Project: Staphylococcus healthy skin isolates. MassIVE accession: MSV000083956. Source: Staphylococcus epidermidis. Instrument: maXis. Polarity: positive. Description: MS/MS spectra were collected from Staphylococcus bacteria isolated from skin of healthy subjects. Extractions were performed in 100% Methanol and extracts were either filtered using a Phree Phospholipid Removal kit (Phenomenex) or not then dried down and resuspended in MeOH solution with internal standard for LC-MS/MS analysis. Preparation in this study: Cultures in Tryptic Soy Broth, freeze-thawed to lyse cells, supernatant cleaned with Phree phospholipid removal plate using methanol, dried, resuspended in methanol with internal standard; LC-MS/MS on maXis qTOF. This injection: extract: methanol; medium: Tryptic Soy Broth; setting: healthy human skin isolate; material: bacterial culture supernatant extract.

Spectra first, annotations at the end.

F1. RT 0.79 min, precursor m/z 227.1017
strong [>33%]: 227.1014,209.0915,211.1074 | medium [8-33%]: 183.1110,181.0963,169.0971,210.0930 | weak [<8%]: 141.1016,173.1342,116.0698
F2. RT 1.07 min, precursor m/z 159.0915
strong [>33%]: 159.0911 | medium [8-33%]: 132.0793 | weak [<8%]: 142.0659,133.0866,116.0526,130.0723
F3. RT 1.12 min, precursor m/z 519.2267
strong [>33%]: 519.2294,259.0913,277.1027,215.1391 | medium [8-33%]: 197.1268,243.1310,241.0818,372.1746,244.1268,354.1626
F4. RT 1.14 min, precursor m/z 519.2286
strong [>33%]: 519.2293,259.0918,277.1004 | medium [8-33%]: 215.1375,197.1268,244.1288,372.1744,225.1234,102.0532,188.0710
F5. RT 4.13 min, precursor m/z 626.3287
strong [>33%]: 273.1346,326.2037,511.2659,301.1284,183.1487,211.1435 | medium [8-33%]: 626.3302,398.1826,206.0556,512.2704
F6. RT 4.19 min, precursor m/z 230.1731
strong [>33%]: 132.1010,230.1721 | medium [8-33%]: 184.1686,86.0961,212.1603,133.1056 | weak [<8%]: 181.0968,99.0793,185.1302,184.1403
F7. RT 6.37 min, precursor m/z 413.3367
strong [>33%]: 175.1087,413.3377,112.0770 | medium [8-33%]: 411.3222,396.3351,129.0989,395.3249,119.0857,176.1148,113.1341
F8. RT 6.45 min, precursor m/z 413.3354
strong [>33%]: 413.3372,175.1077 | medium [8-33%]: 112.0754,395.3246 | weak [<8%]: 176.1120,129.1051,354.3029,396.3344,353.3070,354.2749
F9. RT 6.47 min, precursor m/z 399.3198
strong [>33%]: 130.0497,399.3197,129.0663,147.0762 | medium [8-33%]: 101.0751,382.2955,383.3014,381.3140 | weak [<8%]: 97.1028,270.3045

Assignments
F1 (227.1017): Best ion formula, uncertain: C10H15N2O4+. Confidence 0.66.
Structure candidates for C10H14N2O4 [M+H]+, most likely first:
0.35 Cyclo(Pro-Glu), O=C(O)CCC1NC(=O)C2CCCN2C1=O
0.65 not listed
F2 (159.0915): C10H11N2+; most likely C10H10N2 as [M+H]+. No structure assigned. Confidence 0.84.
Structure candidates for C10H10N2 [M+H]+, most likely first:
0.30 1,5-Naphthalenediamine, Nc1cccc2c(N)cccc12
0.13 1,2,3,4-tetrahydropyrrolo[2,3-b]indole, c1ccc2c3c([nH]c2c1)NCC3
0.08 1,4 Naphthalene diamine, Nc1ccc(N)c2ccccc12
0.06 2-(1H-indol-3-yl)ethanimine, N=CCc1c[nH]c2ccccc12
0.43 not listed
F3 (519.2267): C21H35N4O11+; most likely C21H34N4O11 as [M+H]+. No structure assigned. Confidence 0.97.
F4 (519.2286): C21H35N4O11+; most likely C21H34N4O11 as [M+H]+. No structure assigned. Class: Polypeptides.
F5 (626.3287): C31H44N7O7+; most likely C31H43N7O7 as [M+H]+. No structure assigned.
F6 (230.1731): C12H24NO3+; most likely C12H23NO3 as [M+H]+. No structure assigned. Confidence 0.96.
F7 (413.3367): C23H45N2O4+; most likely C23H44N2O4 as [M+H]+. No structure assigned.
Structure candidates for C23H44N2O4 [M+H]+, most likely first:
0.18 CCCCCCCCCCCCCCCC(=O)NC(CCCNC(C)=O)C(=O)O (in silico)
0.12 CCCCCCCCCCCCCCCC(=O)NCCCC(NC(C)=O)C(=O)O
0.70 not listed
F8 (413.3354): C23H45N2O4+; most likely C23H44N2O4 as [M+H]+. No structure assigned. Confidence 0.99.
Structure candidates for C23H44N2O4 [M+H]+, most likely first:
0.18 CCCCCCCCCCCCCCCC(=O)NC(CCCNC(C)=O)C(=O)O (in silico)
0.12 CCCCCCCCCCCCCCCC(=O)NCCCC(NC(C)=O)C(=O)O
0.70 not listed
F9 (399.3198): C22H43N2O4+; most likely C22H42N2O4 as [M+H]+. No structure assigned. Confidence 0.94.
Structure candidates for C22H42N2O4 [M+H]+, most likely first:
0.12 5-amino-2-(heptadecanoylamino)-5-oxopentanoic acid, CCCCCCCCCCCCCCCCC(=O)NC(CCC(N)=O)C(=O)O (in silico)
0.88 not listed
